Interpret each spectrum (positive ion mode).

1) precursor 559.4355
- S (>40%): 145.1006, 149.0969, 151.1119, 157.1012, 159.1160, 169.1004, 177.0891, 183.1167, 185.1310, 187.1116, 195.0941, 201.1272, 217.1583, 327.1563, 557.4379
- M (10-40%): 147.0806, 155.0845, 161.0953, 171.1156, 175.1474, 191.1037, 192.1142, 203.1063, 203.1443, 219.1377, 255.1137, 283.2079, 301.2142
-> Ion formula C35H59O5+; adduct and structure open. Estimated probability 0.97. RT = 5.8 min.
Peak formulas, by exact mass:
m/z 147.0806 C10H11O+
m/z 151.1119 C10H15O+
m/z 155.0845 C12H11+
m/z 161.0953 C11H13O+
m/z 169.1004 C13H13+
m/z 171.1156 C13H15+
m/z 175.1474 C13H19+
m/z 183.1167 C14H15+
m/z 185.1310 C14H17+
m/z 187.1116 C13H15O+
m/z 192.1142 C12H16O2+•
m/z 201.1272 C14H17O+
m/z 203.1063 C13H15O2+
m/z 217.1583 C15H21O+
m/z 219.1377 C14H19O2+
m/z 301.2142 C20H29O2+

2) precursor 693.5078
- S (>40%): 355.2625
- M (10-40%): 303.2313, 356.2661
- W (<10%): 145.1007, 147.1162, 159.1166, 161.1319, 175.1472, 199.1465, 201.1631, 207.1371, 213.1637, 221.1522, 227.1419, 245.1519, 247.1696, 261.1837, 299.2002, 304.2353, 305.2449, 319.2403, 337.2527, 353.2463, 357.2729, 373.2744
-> [M+H]+ of *OC1CCC2(C)C(C1)CC(O)C1C2CC(O)C2(C)C(C(C)CCC(=O)O)CCC12 with * = one 20:5 acyl chain, C44H68O6; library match, given at the level the spectrum supports. The chain is known only by its carbons and double bonds. RT = 5.6 min.
Peak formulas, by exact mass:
m/z 147.1162 C11H15+
m/z 175.1472 C13H19+
m/z 199.1465 C15H19+
m/z 201.1631 C15H21+
m/z 207.1371 C13H19O2+
m/z 213.1637 C16H21+
m/z 221.1522 C14H21O2+
m/z 227.1419 C16H19O+
m/z 245.1519 C16H21O2+
m/z 261.1837 C17H25O2+
m/z 303.2313 C20H31O2+
m/z 319.2403 C24H31+
m/z 337.2527 C24H33O+
m/z 353.2463 C24H33O2+
m/z 355.2625 C24H35O2+

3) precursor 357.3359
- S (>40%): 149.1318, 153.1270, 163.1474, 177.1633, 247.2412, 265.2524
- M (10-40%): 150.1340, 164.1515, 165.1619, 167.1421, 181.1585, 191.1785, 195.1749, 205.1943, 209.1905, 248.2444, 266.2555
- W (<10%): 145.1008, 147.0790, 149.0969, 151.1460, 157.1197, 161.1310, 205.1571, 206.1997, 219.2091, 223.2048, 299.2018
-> Likely formula C22H44O3 ([M+H]+, ion C22H45O3+). Class: Fatty Acyls. Estimated probability 0.98. RT = 5.4 min.
Peak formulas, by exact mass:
m/z 153.1270 C10H17O+
m/z 163.1474 C12H19+
m/z 167.1421 C11H19O+
m/z 177.1633 C13H21+
m/z 181.1585 C12H21O+
m/z 191.1785 C14H23+

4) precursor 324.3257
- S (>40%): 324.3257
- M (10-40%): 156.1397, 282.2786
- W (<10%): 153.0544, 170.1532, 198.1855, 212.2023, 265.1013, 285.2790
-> Ion formula C21H42NO+; adduct and structure open. Estimated probability 0.95. RT = 5.4 min.
Candidates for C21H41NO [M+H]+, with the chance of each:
N-propyloctadec-9-enamide, CCCCCCCCC=CCCCCCCCC(=O)NCCC 14%
none of these 86%
Peak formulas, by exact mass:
m/z 170.1532 C10H20NO+
m/z 198.1855 C12H24NO+
m/z 282.2786 C18H36NO+
m/z 324.3257 precursor

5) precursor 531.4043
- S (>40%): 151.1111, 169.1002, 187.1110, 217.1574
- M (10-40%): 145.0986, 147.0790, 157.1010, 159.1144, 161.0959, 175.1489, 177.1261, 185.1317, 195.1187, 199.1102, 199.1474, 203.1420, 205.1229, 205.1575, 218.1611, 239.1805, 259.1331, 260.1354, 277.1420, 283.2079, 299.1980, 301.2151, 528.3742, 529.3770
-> Ion formula C33H55O5+; adduct and structure open. Estimated probability 0.98. RT = 5.8 min.
Peak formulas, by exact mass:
m/z 147.0790 C10H11O+
m/z 151.1111 C10H15O+
m/z 161.0959 C11H13O+
m/z 169.1002 C13H13+
m/z 177.1261 C12H17O+
m/z 185.1317 C14H17+
m/z 187.1110 C13H15O+
m/z 199.1102 C14H15O+
m/z 199.1474 C15H19+
m/z 203.1420 C14H19O+
m/z 205.1575 C14H21O+
m/z 217.1574 C15H21O+
m/z 259.1331 C16H19O3+
m/z 277.1420 C16H21O4+
m/z 301.2151 C20H29O2+

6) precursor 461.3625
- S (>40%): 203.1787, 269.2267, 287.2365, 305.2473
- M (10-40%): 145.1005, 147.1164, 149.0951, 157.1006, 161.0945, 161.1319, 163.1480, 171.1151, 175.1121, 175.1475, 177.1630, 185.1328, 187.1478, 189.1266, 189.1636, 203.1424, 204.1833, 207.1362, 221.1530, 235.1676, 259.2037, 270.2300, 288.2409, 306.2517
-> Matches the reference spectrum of *OC(CCCCCC)CC(=O)O with * = one 20:4 acyl chain: C29H48O4, ion [M+H]+. RT = 5.8 min.
Peak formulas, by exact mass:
m/z 147.1164 C11H15+
m/z 149.0951 C10H13O+
m/z 163.1480 C12H19+
m/z 175.1121 C12H15O+
m/z 175.1475 C13H19+
m/z 177.1630 C13H21+
m/z 185.1328 C14H17+
m/z 187.1478 C14H19+
m/z 189.1266 C13H17O+
m/z 189.1636 C14H21+
m/z 203.1424 C14H19O+
m/z 203.1787 C15H23+
m/z 221.1530 C14H21O2+
m/z 235.1676 C15H23O2+
m/z 259.2037 C18H27O+
m/z 269.2267 C20H29+
m/z 287.2365 C20H31O+
m/z 305.2473 C20H33O2+

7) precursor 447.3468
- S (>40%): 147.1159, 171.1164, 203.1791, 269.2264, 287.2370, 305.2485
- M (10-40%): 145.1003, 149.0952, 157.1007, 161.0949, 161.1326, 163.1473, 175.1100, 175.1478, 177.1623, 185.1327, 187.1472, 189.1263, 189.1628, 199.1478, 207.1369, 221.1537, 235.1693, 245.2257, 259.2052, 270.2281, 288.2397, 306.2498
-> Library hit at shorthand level: *OC(CCCCC)CC(=O)O with * = one 20:4 acyl chain | C28H46O4 | [M+H]+. Double-bond position and branching are not determined. RT = 5.6 min.
Peak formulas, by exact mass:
m/z 147.1159 C11H15+
m/z 149.0952 C10H13O+
m/z 161.0949 C11H13O+
m/z 163.1473 C12H19+
m/z 171.1164 C13H15+
m/z 175.1478 C13H19+
m/z 177.1623 C13H21+
m/z 185.1327 C14H17+
m/z 187.1472 C14H19+
m/z 189.1263 C13H17O+
m/z 189.1628 C14H21+
m/z 199.1478 C15H19+
m/z 203.1791 C15H23+
m/z 207.1369 C13H19O2+
m/z 221.1537 C14H21O2+
m/z 235.1693 C15H23O2+
m/z 245.2257 C18H29+
m/z 259.2052 C18H27O+
m/z 269.2264 C20H29+
m/z 287.2370 C20H31O+

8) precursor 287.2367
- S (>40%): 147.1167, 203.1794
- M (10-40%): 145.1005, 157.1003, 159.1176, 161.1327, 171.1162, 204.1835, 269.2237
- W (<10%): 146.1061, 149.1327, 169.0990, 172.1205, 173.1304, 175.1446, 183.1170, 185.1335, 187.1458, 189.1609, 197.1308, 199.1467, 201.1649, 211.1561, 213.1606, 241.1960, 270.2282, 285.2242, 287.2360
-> Ion formula C20H31O+; adduct and structure open. Class: Prenol lipids. Estimated probability 1.00. RT = 5.5 min.
Peak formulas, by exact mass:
m/z 147.1167 C11H15+
m/z 171.1162 C13H15+
m/z 199.1467 C15H19+
m/z 203.1794 C15H23+
m/z 287.2360 precursor

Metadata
Instrument: maXis
Sample: material: synthetic acyl ester mixture with fatty acid C20:4; run type: standard; method: LC-MS/MS, maXis Q-ToF, positive mode
Title: Synthetic mixtures of acyl esters
Keywords: acyl esters, lipid
MassIVE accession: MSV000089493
